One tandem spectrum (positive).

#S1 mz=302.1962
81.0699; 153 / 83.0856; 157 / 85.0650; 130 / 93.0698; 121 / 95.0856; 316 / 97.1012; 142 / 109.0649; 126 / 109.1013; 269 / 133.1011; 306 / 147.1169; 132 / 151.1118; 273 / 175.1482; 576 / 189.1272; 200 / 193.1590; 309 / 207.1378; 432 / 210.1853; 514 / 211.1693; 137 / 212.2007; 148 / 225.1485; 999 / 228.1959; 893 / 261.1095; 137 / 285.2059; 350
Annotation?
Composition C15H28NO5+; not identified further. It comes off at 7.2 min.
Peak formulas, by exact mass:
  228.1959 C13H26NO2+ (C2H2O3 lost)
  225.1485 C13H21O3+ (C2H7NO2 lost)
  212.2007 C13H26NO+ (C2H2O4 lost)
  211.1693 C13H23O2+ (C2H5NO3 lost)
  210.1853 C13H24NO+ (C2H4O4 lost)
  207.1378 C13H19O2+ (C2H9NO3 lost)
  193.1590 C13H21O+ (C2H7NO4 lost)
  189.1272 C13H17O+ (C2H11NO4 lost)
  175.1482 C13H19+ (C2H9NO5 lost)
  151.1118 C10H15O+ (C5H13NO4 lost)
  147.1169 C11H15+ (C4H13NO5 lost)
  133.1011 C10H13+ (C5H15NO5 lost)
  109.1013 C8H13+ (C7H15NO5 lost)
  109.0649 C7H9O+ (C8H19NO4 lost)
  97.1012 C7H13+
  95.0856 C7H11+
  93.0698 C7H9+
  85.0650 C5H9O+
  83.0856 C6H11+
  81.0699 C6H9+

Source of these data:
Source given for the study: Ocean Environmental Samples
Acquired on: Q Exactive
Method: Q Exactive LC-MS
Data set: 220420 PlumesBlooms EnvMetabOrbi
Tags: Ocean
